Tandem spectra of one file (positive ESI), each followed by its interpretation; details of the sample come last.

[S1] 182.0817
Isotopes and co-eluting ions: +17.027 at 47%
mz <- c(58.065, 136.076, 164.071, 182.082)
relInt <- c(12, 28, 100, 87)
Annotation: Composition C9H12NO3+; not identified further. May be an in-source fragment. It comes off at 176 s. CE 30.
Fragment ions: m/z 58.065 C3H8N+ loss of C6H4O3 | m/z 136.076 C8H10NO+ loss of CH2O2 | m/z 164.071 C9H10NO2+ loss of H2O | m/z 182.082 C9H12NO3+ (precursor)

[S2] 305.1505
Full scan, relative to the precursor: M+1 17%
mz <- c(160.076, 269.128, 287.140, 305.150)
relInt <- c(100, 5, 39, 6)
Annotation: Likely formula C16H20N2O4 ([M+H]+, ion C16H21N2O4+). It comes off at 126 s. CE 30.
Ranked candidates for C16H20N2O4 [M+H]+: O=C(O)CCCCC(=O)NCCc1c[nH]c2ccc(O)cc12 (in silico): 20% | other: 80%
Fragment ions: m/z 160.076 C10H10NO+ loss of C6H11NO3 | m/z 287.140 C16H19N2O3+ loss of H2O | m/z 305.150 C16H21N2O4+ (precursor)

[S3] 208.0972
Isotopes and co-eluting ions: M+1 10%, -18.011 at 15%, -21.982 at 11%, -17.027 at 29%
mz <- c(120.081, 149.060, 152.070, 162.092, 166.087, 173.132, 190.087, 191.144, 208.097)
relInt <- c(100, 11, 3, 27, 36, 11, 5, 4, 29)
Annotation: Composition C11H14NO3+; not identified further. It comes off at 157 s. CE 30.
Fragment ions: m/z 120.081 C8H10N+ loss of C3H4O3 | m/z 149.060 C9H9O2+ loss of C2H5NO | m/z 162.092 C10H12NO+ loss of CH2O2 | m/z 166.087 C9H12NO2+ loss of C2H2O | m/z 190.087 C11H12NO2+ loss of H2O | m/z 208.097 C11H14NO3+ (precursor)

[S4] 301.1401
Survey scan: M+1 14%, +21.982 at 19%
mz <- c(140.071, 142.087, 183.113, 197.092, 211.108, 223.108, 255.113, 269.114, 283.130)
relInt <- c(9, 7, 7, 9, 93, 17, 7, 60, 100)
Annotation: Likely formula C13H20N2O6 ([M+H]+, ion C13H21N2O6+). It comes off at 158 s. CE 30.
Fragment ions: m/z 140.071 C7H10NO2+ loss of C6H11NO4 | m/z 142.087 C7H12NO2+ loss of C6H9NO4 | m/z 183.113 C9H15N2O2+ loss of C4H6O4 | m/z 197.092 C9H13N2O3+ loss of C4H8O3 | m/z 211.108 C10H15N2O3+ loss of C3H6O3 | m/z 223.108 C11H15N2O3+ loss of C2H6O3 | m/z 269.114 C12H17N2O5+ loss of CH4O | m/z 283.130 C13H19N2O5+ loss of H2O

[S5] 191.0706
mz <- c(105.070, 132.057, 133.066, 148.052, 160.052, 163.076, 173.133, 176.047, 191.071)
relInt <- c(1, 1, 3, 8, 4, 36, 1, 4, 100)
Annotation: Composition C11H11O3+; not identified further. Class: Cinnamic acids and derivatives. It comes off at 201 s. CE 30.
Fragment ions: m/z 133.066 C9H9O+ loss of C2H2O2 | m/z 148.052 C9H8O2+• | m/z 160.052 C10H8O2+• | m/z 163.076 C10H11O2+ loss of CO | m/z 176.047 C10H8O3+• | m/z 191.071 C11H11O3+ (precursor)

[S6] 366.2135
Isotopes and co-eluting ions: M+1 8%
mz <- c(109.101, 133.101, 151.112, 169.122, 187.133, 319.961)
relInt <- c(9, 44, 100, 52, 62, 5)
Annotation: Likely formula C16H28O8 ([M+NH4]+, ion C16H32NO8+). It comes off at 172 s. CE 30.
Fragment ions: m/z 109.101 C8H13+ | m/z 133.101 C10H13+ | m/z 151.112 C10H15O+ | m/z 169.122 C10H17O2+ loss of C6H15NO6 | m/z 187.133 C10H19O3+ loss of C6H13NO5

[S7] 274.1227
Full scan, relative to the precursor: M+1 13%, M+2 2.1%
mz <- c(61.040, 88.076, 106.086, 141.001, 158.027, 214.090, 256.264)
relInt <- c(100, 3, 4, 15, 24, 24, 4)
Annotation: Level 4: C11H19N3O3S | [M+H]+. It comes off at 178 s. CE 30.
Fragment ions: m/z 106.086 C4H12NO2+ loss of C7H8N2OS | m/z 141.001 C6H5O2S+ loss of C5H15N3O | m/z 158.027 C6H8NO2S+ loss of C5H12N2O | m/z 214.090 C10H16NO2S+ loss of CH4N2O

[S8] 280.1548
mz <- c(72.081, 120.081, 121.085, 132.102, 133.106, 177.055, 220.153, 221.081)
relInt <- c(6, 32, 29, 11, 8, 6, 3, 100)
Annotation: Likely formula C15H22NO4 ([M]+, ion C15H22NO4+). Class: Cinnamic acids and derivatives. It comes off at 187 s. CE 30.
Ranked candidates for C15H22NO4 [M]+: Feruloylcholine, COc1cc(C=CC(=O)OCC[N+](C)(C)C)ccc1O: 46% | other: 54%
Fragment ions: m/z 72.081 C4H10N+ | m/z 120.081 C8H10N+ loss of C7H12O4 | m/z 132.102 C6H14NO2+ loss of C9H8O2 | m/z 177.055 C10H9O3+ loss of C5H13NO | m/z 221.081 C12H13O4+ loss of C3H9N

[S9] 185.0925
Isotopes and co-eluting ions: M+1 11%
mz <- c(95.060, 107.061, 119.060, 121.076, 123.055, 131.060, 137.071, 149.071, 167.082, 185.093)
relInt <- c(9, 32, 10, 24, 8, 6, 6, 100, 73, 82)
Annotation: Likely formula C8H12N2O3 ([M+H]+, ion C8H13N2O3+). It comes off at 192 s. CE 30.
Ranked candidates for C8H12N2O3 [M+H]+: 4-pyrazin-2-ylbutane-1,2,3-triol, OCC(O)C(O)Cc1cnccn1: 19% | 3-[3-(hydroxymethyl)pyrazin-2-yl]propane-1,2-diol, OCc1nccnc1CC(O)CO: 18% | other: 63%
Fragment ions: m/z 95.060 C5H7N2+ loss of C3H6O3 | m/z 107.061 C6H7N2+ loss of C2H6O3 | m/z 119.060 C7H7N2+ loss of CH6O3 | m/z 121.076 C7H9N2+ loss of CH2O2 + H2O | m/z 123.055 C6H7N2O+ loss of C2H6O2 | m/z 131.060 C8H7N2+ loss of 3 H2O | m/z 137.071 C7H9N2O+ loss of CH4O2 | m/z 149.071 C8H9N2O+ loss of 2 H2O | m/z 167.082 C8H11N2O2+ loss of H2O | m/z 185.093 C8H13N2O3+ (precursor)

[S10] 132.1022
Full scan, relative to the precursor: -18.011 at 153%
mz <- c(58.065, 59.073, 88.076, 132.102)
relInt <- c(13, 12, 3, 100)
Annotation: Composition C6H14NO2+; not identified further. It comes off at 194 s. CE 30.
Fragment ions: m/z 58.065 C3H8N+ loss of C3H6O2 | m/z 88.076 C4H10NO+ loss of C2H4O | m/z 132.102 C6H14NO2+ (precursor)

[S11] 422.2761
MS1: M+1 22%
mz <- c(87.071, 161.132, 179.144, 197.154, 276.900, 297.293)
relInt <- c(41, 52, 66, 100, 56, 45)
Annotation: Unknown. It comes off at 130 s. CE 30.

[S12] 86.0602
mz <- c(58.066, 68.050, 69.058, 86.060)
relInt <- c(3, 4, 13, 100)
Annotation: Composition C4H8NO+; not identified further. It comes off at 208 s. CE 30.
Fragment ions: m/z 58.066 C3H8N+ loss of CO | m/z 68.050 C4H6N+ loss of H2O | m/z 86.060 C4H8NO+ (precursor)

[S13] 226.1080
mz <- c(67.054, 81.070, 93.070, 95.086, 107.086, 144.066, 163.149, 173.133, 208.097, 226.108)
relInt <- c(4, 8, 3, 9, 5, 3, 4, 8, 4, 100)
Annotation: Composition C11H16NO4+; not identified further. It comes off at 145 s. CE 30.
Fragment ions: m/z 67.054 C5H7+ loss of C6H9NO4 | m/z 81.070 C6H9+ loss of C5H7NO4 | m/z 93.070 C7H9+ loss of C4H7NO4 | m/z 95.086 C7H11+ loss of C4H5NO4 | m/z 107.086 C8H11+ loss of C3H5NO4 | m/z 144.066 C6H10NO3+ loss of C5H6O | m/z 208.097 C11H14NO3+ loss of H2O | m/z 226.108 C11H16NO4+ (precursor)

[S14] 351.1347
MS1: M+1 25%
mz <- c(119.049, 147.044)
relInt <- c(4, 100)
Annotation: Likely formula C20H18N2O4 ([M+H]+, ion C20H19N2O4+). It comes off at 172 s. CE 30.
Ranked candidates for C20H18N2O4 [M+H]+: O=C(C=Cc1ccc(O)cc1)NC(Cc1c[nH]c2ccccc12)C(=O)O: 38% | other: 62%
Fragment ions: m/z 147.044 C9H7O2+

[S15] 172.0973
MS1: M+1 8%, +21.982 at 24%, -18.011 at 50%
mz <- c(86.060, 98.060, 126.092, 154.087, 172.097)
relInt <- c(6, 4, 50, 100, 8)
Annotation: Likely formula C8H13NO3 ([M+H]+, ion C8H14NO3+). It comes off at 122 s. CE 30.
Ranked candidates for C8H13NO3 [M+H]+: 4-oxo-4-pyrrolidin-1-ylbutanoic acid, O=C(O)CCC(=O)N1CCCC1: 17% | 4-(2-oxopyrrolidin-1-yl)butanoic acid, O=C(O)CCCN1CCCC1=O: 4% | other: 79%
Fragment ions: m/z 86.060 C4H8NO+ loss of C4H6O2 | m/z 126.092 C7H12NO+ loss of CH2O2 | m/z 154.087 C8H12NO2+ loss of H2O | m/z 172.097 C8H14NO3+ (precursor)

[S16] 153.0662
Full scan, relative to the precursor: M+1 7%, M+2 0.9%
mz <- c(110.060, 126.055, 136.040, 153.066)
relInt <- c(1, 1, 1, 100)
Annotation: Likely formula C7H8N2O2 ([M+H]+, ion C7H9N2O2+). Class: Pyridines and derivatives. It comes off at 137 s. CE 30.
Ranked candidates: N1-Methyl-2-pyridone-5-carboxamide, Cn1cc(C(N)=O)ccc1=O as [M+H]+: 48% | 5-hydroxy-1-methylpyridin-1-ium-3-carboxamide, C[n+]1cc(O)cc(C(N)=O)c1 as [M]+: 5% | other: 47%
Fragment ions: m/z 110.060 C6H8NO+ loss of HNCO | m/z 126.055 C6H8NO2+ loss of HCN | m/z 136.040 C7H6NO2+ loss of NH3 | m/z 153.066 C7H9N2O2+ (precursor)

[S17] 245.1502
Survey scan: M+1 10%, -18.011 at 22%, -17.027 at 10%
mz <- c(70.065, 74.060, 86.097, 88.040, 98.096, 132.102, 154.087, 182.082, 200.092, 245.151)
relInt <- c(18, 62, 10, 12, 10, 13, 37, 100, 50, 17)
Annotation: Composition C11H21N2O4+; not identified further. It comes off at 125 s. CE 30.
Fragment ions: m/z 70.065 C4H8N+ loss of C7H13NO4 | m/z 74.060 C3H8NO+ loss of C8H13NO3 | m/z 86.097 C5H12N+ loss of C6H9NO4 | m/z 88.040 C3H6NO2+ loss of C8H15NO2 | m/z 98.096 C6H12N+ loss of C5H9NO4 | m/z 132.102 C6H14NO2+ loss of C5H7NO2 | m/z 154.087 C8H12NO2+ loss of C3H9NO2 | m/z 182.082 C9H12NO3+ loss of C2H9NO | m/z 200.092 C9H14NO4+ loss of C2H7N | m/z 245.151 C11H21N2O4+ (precursor)

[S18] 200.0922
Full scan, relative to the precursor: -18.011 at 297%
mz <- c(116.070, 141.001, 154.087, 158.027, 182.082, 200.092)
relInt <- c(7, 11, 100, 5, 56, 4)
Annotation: Composition C9H14NO4+; not identified further. It comes off at 125 s. CE 30.
Fragment ions: m/z 116.070 C5H10NO2+ loss of C4H4O2 | m/z 154.087 C8H12NO2+ loss of CH2O2 | m/z 182.082 C9H12NO3+ loss of H2O | m/z 200.092 C9H14NO4+ (precursor)

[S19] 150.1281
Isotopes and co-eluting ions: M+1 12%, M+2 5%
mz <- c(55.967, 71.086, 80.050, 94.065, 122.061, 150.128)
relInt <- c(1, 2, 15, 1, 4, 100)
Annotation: Composition C10H16N+; not identified further. Class: Pyridines and derivatives. It comes off at 155 s. CE 30.
Ranked candidates for C10H16N [M]+: 1-pentylpyridin-1-ium, CCCCC[n+]1ccccc1: 16% | 1-(3-methylbutyl)pyridin-1-ium, CC(C)CC[n+]1ccccc1: 10% | other: 74%
Fragment ions: m/z 71.086 C5H11+ loss of C5H5N | m/z 80.050 C5H6N+ loss of C5H10 | m/z 150.128 C10H16N+ (precursor)

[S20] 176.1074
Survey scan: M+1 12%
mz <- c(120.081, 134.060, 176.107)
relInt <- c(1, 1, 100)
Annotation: Composition C11H14NO+; not identified further. It comes off at 172 s. CE 30.
Fragment ions: m/z 120.081 C8H10N+ loss of C3H4O | m/z 134.060 C8H8NO+ loss of C3H6 | m/z 176.107 C11H14NO+ (precursor)

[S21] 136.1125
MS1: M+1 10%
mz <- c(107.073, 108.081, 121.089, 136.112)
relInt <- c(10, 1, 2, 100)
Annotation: Composition C9H14N+; not identified further. It comes off at 171 s. CE 30.
Fragment ions: m/z 107.073 C7H9N+• | m/z 108.081 C7H10N+ loss of C2H4 | m/z 121.089 C8H11N+• | m/z 136.112 C9H14N+ (precursor)

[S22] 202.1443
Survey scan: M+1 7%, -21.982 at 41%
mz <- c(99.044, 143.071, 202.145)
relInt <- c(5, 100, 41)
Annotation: Composition C10H20NO3+; not identified further. It comes off at 193 s. CE 30.
Ranked candidates for C10H20NO3 [M]+: trimethyl-[2-(4-oxopentanoyloxy)ethyl]azanium, CC(=O)CCC(=O)OCC[N+](C)(C)C: 35% | other: 65%
Fragment ions: m/z 99.044 C5H7O2+ loss of C5H13NO | m/z 143.071 C7H11O3+ loss of C3H9N | m/z 202.145 C10H20NO3+ (precursor)

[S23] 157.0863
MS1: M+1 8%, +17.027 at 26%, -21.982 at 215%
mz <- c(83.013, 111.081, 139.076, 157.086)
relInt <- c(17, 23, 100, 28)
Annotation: Likely formula C8H12O3 ([M+H]+, ion C8H13O3+). It comes off at 123 s. CE 30.
Fragment ions: m/z 83.013 C4H3O2+ loss of C4H10O | m/z 111.081 C7H11O+ loss of CH2O2 | m/z 139.076 C8H11O2+ loss of H2O | m/z 157.086 C8H13O3+ (precursor)

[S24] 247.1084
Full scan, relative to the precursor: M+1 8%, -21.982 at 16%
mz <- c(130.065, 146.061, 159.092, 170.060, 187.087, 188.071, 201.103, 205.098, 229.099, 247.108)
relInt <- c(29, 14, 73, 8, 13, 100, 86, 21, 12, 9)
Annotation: Neutral formula C13H14N2O3 ([M+H]+); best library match N-Acetyltryptophan, SMILES CC(O)=NC(Cc1c[nH]c2ccccc12)C(=O)O. Isomers are not excluded. It comes off at 176 s. CE 30.
Fragment ions: m/z 130.065 C9H8N+ indolylmethyl (quinolinium) | m/z 146.061 C9H8NO+ loss of C4H7NO2 | m/z 159.092 C10H11N2+ tryptophan immonium | m/z 170.060 C11H8NO+ loss of C2H7NO2 | m/z 187.087 C11H11N2O+ loss of C2H4O2 | m/z 188.071 C11H10NO2+ from *C(Cc1c[nH]c2ccccc12)C(=O)O | m/z 201.103 C12H13N2O+ loss of CH2O2 | m/z 205.098 C11H13N2O2+ loss of C2H2O | m/z 247.108 C13H15N2O3+ (precursor)

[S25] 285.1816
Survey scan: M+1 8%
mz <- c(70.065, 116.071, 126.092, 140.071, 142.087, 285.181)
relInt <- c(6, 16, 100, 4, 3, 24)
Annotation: Composition C14H25N2O4+; not identified further. It comes off at 122 s. CE 30.
Fragment ions: m/z 70.065 C4H8N+ | m/z 116.071 C5H10NO2+ loss of C9H15NO2 | m/z 126.092 C7H12NO+ loss of C7H13NO3 | m/z 140.071 C7H10NO2+ loss of C7H15NO2 | m/z 285.181 C14H25N2O4+ (precursor)

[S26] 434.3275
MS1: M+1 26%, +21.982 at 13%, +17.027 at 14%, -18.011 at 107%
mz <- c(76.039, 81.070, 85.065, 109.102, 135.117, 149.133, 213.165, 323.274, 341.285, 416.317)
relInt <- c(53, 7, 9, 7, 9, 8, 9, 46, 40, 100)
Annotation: Neutral formula C26H43NO4 ([M+H]+); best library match Glycolithocholic acid, SMILES CC(CCC(=O)NCC(=O)O)C1CCC2C3CCC4CC(O)CCC4(C)C3CCC12C. It comes off at 143 s. CE 30.
Fragment ions: m/z 76.039 C2H6NO2+ | m/z 81.070 C6H9+ | m/z 85.065 C5H9O+ | m/z 109.102 C8H13+ | m/z 135.117 C10H15+ | m/z 149.133 C11H17+ | m/z 213.165 C16H21+ | m/z 323.274 C24H35+ loss of C2H9NO4 | m/z 341.285 C24H37O+ loss of C2H7NO3 | m/z 416.317 C26H42NO3+ loss of H2O

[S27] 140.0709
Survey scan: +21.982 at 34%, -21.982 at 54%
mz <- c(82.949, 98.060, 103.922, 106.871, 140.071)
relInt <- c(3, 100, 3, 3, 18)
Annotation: Likely formula C7H9NO2 ([M+H]+, ion C7H10NO2+). It comes off at 162 s. CE 30.
Ranked candidates for C7H9NO2 [M+H]+: CC(=O)c1oc(C)nc1C: 42% | other: 58%
Fragment ions: m/z 98.060 C5H8NO+ loss of C2H2O | m/z 140.071 C7H10NO2+ (precursor)

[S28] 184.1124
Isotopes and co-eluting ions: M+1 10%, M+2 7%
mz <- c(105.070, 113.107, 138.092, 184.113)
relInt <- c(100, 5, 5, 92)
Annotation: Likely formula C13H14N ([M]+, ion C13H14N+). It comes off at 159 s. CE 30.
Ranked candidates for C13H14N [M]+: 1-[(3-methylphenyl)methyl]pyridin-1-ium, Cc1cccc(C[n+]2ccccc2)c1: 18% | 1-(2-phenylethyl)pyridin-1-ium, c1ccc(CC[n+]2ccccc2)cc1: 14% | 1-[(2-methylphenyl)methyl]pyridin-1-ium, Cc1ccccc1C[n+]1ccccc1: 8% | other: 60%
Fragment ions: m/z 105.070 C8H9+ loss of C5H5N | m/z 184.113 C13H14N+ (precursor)

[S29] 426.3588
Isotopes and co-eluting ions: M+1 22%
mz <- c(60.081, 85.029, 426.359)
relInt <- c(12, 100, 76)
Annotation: Composition C25H48NO4+; not identified further. It comes off at 198 s. CE 30.
Fragment ions: m/z 60.081 C3H10N+ | m/z 85.029 C4H5O2+ | m/z 426.359 C25H48NO4+ (precursor)

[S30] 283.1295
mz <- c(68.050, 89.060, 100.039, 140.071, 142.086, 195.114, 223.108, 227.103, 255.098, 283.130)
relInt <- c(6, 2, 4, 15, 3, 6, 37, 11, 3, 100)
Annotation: Composition C13H19N2O5+; not identified further. It comes off at 140 s. CE 30.
Fragment ions: m/z 68.050 C4H6N+ | m/z 89.060 C4H9O2+ loss of C9H10N2O3 | m/z 100.039 C4H6NO2+ loss of C9H13NO3 | m/z 140.071 C7H10NO2+ loss of C6H9NO3 | m/z 142.086 C7H12NO2+ loss of C6H7NO3 | m/z 195.114 C10H15N2O2+ loss of C3H4O3 | m/z 223.108 C11H15N2O3+ loss of C2H4O2 | m/z 227.103 C10H15N2O4+ loss of C3H4O | m/z 255.098 C11H15N2O5+ loss of C2H4 | m/z 283.130 C13H19N2O5+ (precursor)

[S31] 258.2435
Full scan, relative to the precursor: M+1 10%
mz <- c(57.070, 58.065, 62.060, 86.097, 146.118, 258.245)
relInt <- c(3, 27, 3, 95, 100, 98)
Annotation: Likely formula C15H31NO2 ([M+H]+, ion C15H32NO2+). It comes off at 123 s. CE 30.
Fragment ions: m/z 58.065 C3H8N+ | m/z 86.097 C5H12N+ loss of C10H20O2 | m/z 146.118 C7H16NO2+ loss of C8H16 | m/z 258.245 C15H32NO2+ (precursor)

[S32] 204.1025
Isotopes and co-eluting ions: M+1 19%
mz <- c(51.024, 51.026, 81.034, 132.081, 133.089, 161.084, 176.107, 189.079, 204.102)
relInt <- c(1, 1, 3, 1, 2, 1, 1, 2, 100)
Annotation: Composition C12H14NO2+; not identified further. It comes off at 197 s. CE 30.
Ranked candidates for C12H13NO2 [M+H]+: 7-(Dimethylamino)-4-methylcoumarin, Cc1cc(=O)oc2cc(N(C)C)ccc12: 26% | 6-methoxy-2,8-dimethyl-1H-quinolin-4-one, COc1cc(C)c2[nH]c(C)cc(=O)c2c1: 4% | other: 70%
Fragment ions: m/z 51.024 C4H3+ loss of C8H11NO2 | m/z 81.034 C5H5O+ loss of C7H9NO | m/z 132.081 C9H10N+ loss of C3H4O2 | m/z 161.084 C10H11NO+• | m/z 176.107 C11H14NO+ loss of CO | m/z 189.079 C11H11NO2+• | m/z 204.102 C12H14NO2+ (precursor)

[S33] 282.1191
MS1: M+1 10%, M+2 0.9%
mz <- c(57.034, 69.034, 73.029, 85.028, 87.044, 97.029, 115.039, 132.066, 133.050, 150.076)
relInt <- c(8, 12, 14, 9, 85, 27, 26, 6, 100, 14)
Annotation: Composition C10H20NO8+; not identified further. It comes off at 211 s. CE 30.
Fragment ions: m/z 57.034 C3H5O+ | m/z 69.034 C4H5O+ | m/z 73.029 C3H5O2+ | m/z 85.028 C4H5O2+ loss of C6H15NO6 | m/z 87.044 C4H7O2+ loss of C6H13NO6 | m/z 97.029 C5H5O2+ loss of C5H15NO6 | m/z 115.039 C5H7O3+ loss of C5H13NO5 | m/z 133.050 C5H9O4+ loss of C5H11NO4 | m/z 150.076 C5H12NO4+ loss of C5H8O4

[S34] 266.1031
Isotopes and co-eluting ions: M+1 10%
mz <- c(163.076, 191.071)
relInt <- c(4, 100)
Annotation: Composition C13H16NO5+; not identified further. It comes off at 202 s. CE 30.
Fragment ions: m/z 163.076 C10H11O2+ loss of C3H5NO3 | m/z 191.071 C11H11O3+ loss of C2H5NO2

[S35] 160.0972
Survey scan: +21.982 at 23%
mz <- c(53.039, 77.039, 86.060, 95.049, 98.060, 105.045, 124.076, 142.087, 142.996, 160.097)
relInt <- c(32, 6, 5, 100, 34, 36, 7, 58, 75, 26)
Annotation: Likely formula C7H13NO3 ([M+H]+, ion C7H14NO3+). It comes off at 144 s. CE 30.
Ranked candidates for C7H13NO3 [M+H]+: calystegine A3, OC1CC2CCC(O)(N2)C1O: 13% | 8-azabicyclo[3.2.1]octane-1,2,7-triol, OC1CCC2CC(O)C1(O)N2: 8% | other: 79%
Fragment ions: m/z 53.039 C4H5+ loss of C3H9NO3 | m/z 77.039 C6H5+ loss of CH9NO3 | m/z 86.060 C4H8NO+ loss of C3H6O2 | m/z 95.049 C6H7O+ loss of CH7NO2 | m/z 98.060 C5H8NO+ loss of C2H6O2 | m/z 124.076 C7H10NO+ loss of 2 H2O | m/z 142.087 C7H12NO2+ loss of H2O | m/z 160.097 C7H14NO3+ (precursor)

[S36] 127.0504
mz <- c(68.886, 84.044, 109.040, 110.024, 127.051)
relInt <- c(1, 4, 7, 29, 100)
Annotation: Likely formula C5H6N2O2 ([M+H]+, ion C5H7N2O2+). It comes off at 170 s. CE 30.
Ranked candidates for C5H6N2O2 [M+H]+: Thymine, Cc1cnc(O)nc1O: 32% | 6-methyl-1H-pyrimidine-2,4-dione, Cc1cc(=O)[nH]c(=O)[nH]1: 7% | other: 61%
Fragment ions: m/z 84.044 C4H6NO+ loss of HNCO | m/z 109.040 C5H5N2O+ loss of H2O | m/z 110.024 C5H4NO2+ loss of NH3 | m/z 127.051 C5H7N2O2+ (precursor)

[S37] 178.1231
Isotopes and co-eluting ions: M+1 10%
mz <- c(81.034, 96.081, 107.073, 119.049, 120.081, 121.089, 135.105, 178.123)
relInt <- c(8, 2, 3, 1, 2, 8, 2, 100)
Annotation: Composition C11H16NO+; not identified further. It comes off at 167 s. CE 30.
Fragment ions: m/z 81.034 C5H5O+ loss of C6H11N | m/z 96.081 C6H10N+ loss of C5H6O | m/z 107.073 C7H9N+• | m/z 119.049 C8H7O+ loss of C3H9N | m/z 120.081 C8H10N+ loss of C3H6O | m/z 121.089 C8H11N+• | m/z 135.105 C9H13N+• | m/z 178.123 C11H16NO+ (precursor)

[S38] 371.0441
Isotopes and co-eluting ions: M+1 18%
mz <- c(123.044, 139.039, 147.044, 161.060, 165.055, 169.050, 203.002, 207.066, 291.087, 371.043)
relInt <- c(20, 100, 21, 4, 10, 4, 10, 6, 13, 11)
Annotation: Composition C15H15O9S+; not identified further. Class: Flavonoids. It comes off at 164 s. CE 30.
Fragment ions: m/z 123.044 C7H7O2+ | m/z 139.039 C7H7O3+ | m/z 147.044 C9H7O2+ | m/z 165.055 C9H9O3+ | m/z 169.050 C8H9O4+ | m/z 203.002 C7H7O5S+ loss of C8H8O4 | m/z 207.066 C11H11O4+ loss of C4H4O5S | m/z 291.087 C15H15O6+ loss of SO3 | m/z 371.043 C15H15O9S+ (precursor)

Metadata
Species: Homo sapiens
Acquired on: Thermo Q Exactive Plus Orbitrap
Sample: material: jejunum lumen supernatant; method: HILIC, positive mode; time: time point 8; factor: Time point 8
Dataset: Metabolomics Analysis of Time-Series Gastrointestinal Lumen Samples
